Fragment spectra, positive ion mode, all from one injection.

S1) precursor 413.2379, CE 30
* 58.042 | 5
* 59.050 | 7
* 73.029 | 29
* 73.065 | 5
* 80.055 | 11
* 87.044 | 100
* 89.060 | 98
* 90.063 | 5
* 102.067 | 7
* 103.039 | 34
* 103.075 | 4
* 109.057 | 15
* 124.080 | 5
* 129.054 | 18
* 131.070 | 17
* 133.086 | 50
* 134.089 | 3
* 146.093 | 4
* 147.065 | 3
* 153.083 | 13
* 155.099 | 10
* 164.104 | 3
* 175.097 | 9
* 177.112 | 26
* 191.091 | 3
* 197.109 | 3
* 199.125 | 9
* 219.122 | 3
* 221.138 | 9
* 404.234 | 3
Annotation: Fragments: 133.086 C6H13O3+, 89.060 C4H9O2+, 87.044 C4H7O2+. Likely formula C18H36O10 ([M+H]+, ion C18H37O10+). Estimated probability 0.91. Retention time: 489 s.
Chance of each structure for C18H36O10 [M+H]+: CCOC(=O)COCCOCCOCCOCCOCCOCCOCCO (6%); COC(=O)CCOCCOCCOCCOCCOCCOCCOCCO (4%); OCCOCCOC=COCCOCCOCCOCCOCCOCCO (in silico) (3%); not listed (87%)

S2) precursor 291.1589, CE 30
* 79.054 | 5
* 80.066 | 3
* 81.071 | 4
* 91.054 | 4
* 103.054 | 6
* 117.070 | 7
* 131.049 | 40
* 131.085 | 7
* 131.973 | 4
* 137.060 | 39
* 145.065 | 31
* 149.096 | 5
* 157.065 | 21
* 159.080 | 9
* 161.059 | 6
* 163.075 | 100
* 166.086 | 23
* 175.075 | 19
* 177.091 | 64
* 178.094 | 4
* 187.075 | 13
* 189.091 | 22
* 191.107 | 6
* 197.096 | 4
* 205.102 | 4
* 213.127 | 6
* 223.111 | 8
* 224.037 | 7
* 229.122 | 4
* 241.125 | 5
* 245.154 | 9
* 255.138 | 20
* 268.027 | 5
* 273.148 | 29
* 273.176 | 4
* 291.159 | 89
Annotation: Assigned ions: 273.148 C17H21O3+, 177.091 C11H13O2+, 163.075 C10H11O2+, 145.065 C10H9O+, 137.060 C8H9O2+, 131.049 C9H7O+. Composition C17H23O4+; not identified further. Estimated probability 0.98. Retention time: 488 s.

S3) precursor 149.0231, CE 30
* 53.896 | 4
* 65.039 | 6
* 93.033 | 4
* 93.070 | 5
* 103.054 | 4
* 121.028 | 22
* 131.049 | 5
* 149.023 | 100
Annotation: Composition C8H5O3+; not identified further. Possibly formed in the source. Estimated probability 1.00. Retention time: 488 s.

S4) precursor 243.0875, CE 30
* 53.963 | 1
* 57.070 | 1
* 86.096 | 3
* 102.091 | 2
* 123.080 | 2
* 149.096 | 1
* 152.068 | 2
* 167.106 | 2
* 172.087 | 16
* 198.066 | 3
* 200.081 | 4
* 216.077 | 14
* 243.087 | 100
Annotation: [M+H]+ of C12H10N4O2: lumichrome, Cc1cc2nc3[nH]c(=O)[nH]c(=O)c3nc2cc1C. Likely class: Pteridines and derivatives. Estimated probability 0.91. Retention time: 486 s.
Chance of each structure for C12H10N4O2 [M+H]+: lumichrome, Cc1cc2nc3[nH]c(=O)[nH]c(=O)c3nc2cc1C (91%); not listed (9%)

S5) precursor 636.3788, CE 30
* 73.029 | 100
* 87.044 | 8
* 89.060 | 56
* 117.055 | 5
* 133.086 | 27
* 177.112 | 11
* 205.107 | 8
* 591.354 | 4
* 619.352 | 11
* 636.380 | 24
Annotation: Likely formula C27H54O15 ([M+NH4]+, ion C27H58NO15+). Likely class: Carboxylic acids and derivatives. Estimated probability 0.97. Retention time: 485 s.
Chance of each structure for C27H54O15 [M+NH4]+: O=C(O)CCOCCOCCOCCOCCOCCOCCOCCOCCOCCOCCOCCOCCO (16%); O=COCCOCCOCCOCCOCCOCCOCCOCCOCCOCCOCCOCCOCCO (in silico) (11%); COC(=O)COCCOCCOCCOCCOCCOCCOCCOCCOCCOCCOCCOCCO (7%); not listed (66%)

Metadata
MS platform: Thermo Scientific Q Exactive Plus
Accession: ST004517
